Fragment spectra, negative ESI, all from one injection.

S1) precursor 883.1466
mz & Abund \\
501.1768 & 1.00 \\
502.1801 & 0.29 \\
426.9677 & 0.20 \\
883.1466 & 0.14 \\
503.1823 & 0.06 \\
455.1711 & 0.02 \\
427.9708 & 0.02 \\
No confident match or formula.

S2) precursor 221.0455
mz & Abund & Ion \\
221.0448 & 1.00 & C11H9O5- precursor \\
165.0557 & 0.93 & C9H9O3- loss of C2O2 \\
80.9652 & 0.67 &  \\
The ion is C11H9O5-. Confidence 0.99.

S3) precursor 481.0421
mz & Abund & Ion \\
481.0421 & 1.00 & C24H17O7S2- precursor \\
324.0463 & 0.11 & C18H12O4S-• \\
356.0356 & 0.06 & C18H12O6S-• \\
123.0088 & 0.05 &  \\
202.0788 & 0.05 &  \\
327.0332 & 0.02 & C17H11O5S- \\
248.0147 & 0.02 & C12H8O4S-• \\
296.0514 & 0.01 &  \\
Ion C24H17O7S2-, likely [M-H]- of C24H18O7S2; structure open. Likely class: Benzene and substituted derivatives. Confidence 0.99.
Possible structures for C24H18O7S2 [M-H]- (probability): O=S(=O)(c1ccc(O)cc1)c1ccc(Oc2ccc(S(=O)(=O)c3ccc(O)cc3)cc2)cc1, p=0.25; O=S(=O)(c1ccc(Oc2ccc(S(=O)(=O)c3cccc(O)c3)cc2)cc1)c1cccc(O)c1, p=0.06; O=S(=O)(c1ccc(O)cc1)c1ccc(Oc2cc(S(=O)(=O)c3ccccc3)ccc2O)cc1 (in silico), p=0.03; not listed, p=0.66

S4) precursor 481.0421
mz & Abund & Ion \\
481.0429 & 1.00 & C24H17O7S2- precursor \\
324.0467 & 0.10 & C18H12O4S-• \\
356.0361 & 0.07 & C18H12O6S-• \\
123.0090 & 0.06 &  \\
202.0788 & 0.03 &  \\
327.0338 & 0.03 & C17H11O5S- \\
248.0154 & 0.02 & C12H8O4S-• \\
296.0512 & 0.01 & C17H12O3S-• \\
156.9967 & 0.01 & C6H5O3S- \\
249.0228 & 0.01 & C12H9O4S- \\
Ion C24H17O7S2-, likely [M-H]- of C24H18O7S2; structure open. Likely class: Benzene and substituted derivatives. Confidence 0.99.
Possible structures for C24H18O7S2 [M-H]- (probability): O=S(=O)(c1ccc(O)cc1)c1ccc(Oc2ccc(S(=O)(=O)c3ccc(O)cc3)cc2)cc1, p=0.25; O=S(=O)(c1ccc(Oc2ccc(S(=O)(=O)c3cccc(O)c3)cc2)cc1)c1cccc(O)c1, p=0.06; O=S(=O)(c1ccc(O)cc1)c1ccc(Oc2cc(S(=O)(=O)c3ccccc3)ccc2O)cc1 (in silico), p=0.03; not listed, p=0.66

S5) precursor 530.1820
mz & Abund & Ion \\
530.1827 & 1.00 & C30H28NO8- precursor \\
366.1349 & 1.00 & C21H20NO5- \\
486.1929 & 0.61 & C29H28NO6- loss of CO2 \\
351.1114 & 0.53 & C20H17NO5-• \\
75.0089 & 0.20 & C2H3O3- \\
352.1187 & 0.15 & C20H18NO5- \\
72.9932 & 0.14 & C2HO3- \\
202.0788 & 0.12 &  \\
471.1688 & 0.08 &  \\
273.0406 & 0.08 & C14H9O6- \\
Ion C30H28NO8-, likely [M-H]- of C30H29NO8; structure open. Confidence 0.93.

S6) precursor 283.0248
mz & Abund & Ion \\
283.0246 & 1.00 & C15H7O6- precursor \\
255.0296 & 0.24 &  \\
239.0347 & 0.16 &  \\
202.0788 & 0.12 &  \\
211.0396 & 0.04 & C13H7O3- loss of C2O3 \\
183.0450 & 0.03 & C12H7O2- loss of C3O4 \\
227.0354 & 0.03 & C13H7O4- loss of C2O2 \\
Ion C15H7O6-, likely [M-H]- of C15H8O6; structure open. Confidence 1.00.
Possible structures for C15H8O6 [M-H]- (probability): 6-formyl-1,3,8-trihydroxyanthracene-9,10-dione, O=Cc1cc(O)c2c(c1)C(=O)c1cc(O)cc(O)c1C2=O, p=0.10; Aureol, O=c1oc2cc(O)cc(O)c2c2oc3cc(O)ccc3c12, p=0.03; 7,4',5'-Trihydroxy-5,2'-oxido-4-phenylcoumarin, O=c1cc2oc(O)cc3c4cc(O)c(O)cc4oc(c1)c23, p=0.03; not listed, p=0.84

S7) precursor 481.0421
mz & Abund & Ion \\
481.0425 & 1.00 & C24H17O7S2- precursor \\
356.0359 & 0.08 & C18H12O6S-• \\
123.0089 & 0.06 &  \\
324.0464 & 0.04 & C18H12O4S-• \\
327.0338 & 0.03 & C17H11O5S- \\
202.0788 & 0.03 &  \\
248.0152 & 0.02 & C12H8O4S-• \\
156.9963 & 0.01 & C6H5O3S- \\
296.0522 & 0.01 & C17H12O3S-• \\
249.0223 & 0.01 & C12H9O4S- \\
Ion C24H17O7S2-, likely [M-H]- of C24H18O7S2; structure open. Likely class: Benzene and substituted derivatives. Confidence 0.99.
Possible structures for C24H18O7S2 [M-H]- (probability): O=S(=O)(c1ccc(O)cc1)c1ccc(Oc2ccc(S(=O)(=O)c3ccc(O)cc3)cc2)cc1, p=0.25; O=S(=O)(c1ccc(Oc2ccc(S(=O)(=O)c3cccc(O)c3)cc2)cc1)c1cccc(O)c1, p=0.06; O=S(=O)(c1ccc(O)cc1)c1ccc(Oc2cc(S(=O)(=O)c3ccccc3)ccc2O)cc1 (in silico), p=0.03; not listed, p=0.66

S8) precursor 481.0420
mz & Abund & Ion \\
481.0421 & 1.00 & C24H17O7S2- precursor \\
324.0462 & 0.09 & C18H12O4S-• \\
356.0356 & 0.07 & C18H12O6S-• \\
123.0088 & 0.06 &  \\
202.0788 & 0.04 &  \\
327.0333 & 0.03 & C17H11O5S- \\
248.0150 & 0.02 & C12H8O4S-• \\
296.0514 & 0.01 & C17H12O3S-• \\
156.9963 & 0.01 & C6H5O3S- \\
Ion C24H17O7S2-, likely [M-H]- of C24H18O7S2; structure open. Likely class: Benzene and substituted derivatives. Confidence 0.99.
Possible structures for C24H18O7S2 [M-H]- (probability): O=S(=O)(c1ccc(O)cc1)c1ccc(Oc2ccc(S(=O)(=O)c3ccc(O)cc3)cc2)cc1, p=0.25; O=S(=O)(c1ccc(Oc2ccc(S(=O)(=O)c3cccc(O)c3)cc2)cc1)c1cccc(O)c1, p=0.06; O=S(=O)(c1ccc(O)cc1)c1ccc(Oc2cc(S(=O)(=O)c3ccccc3)ccc2O)cc1 (in silico), p=0.03; not listed, p=0.66
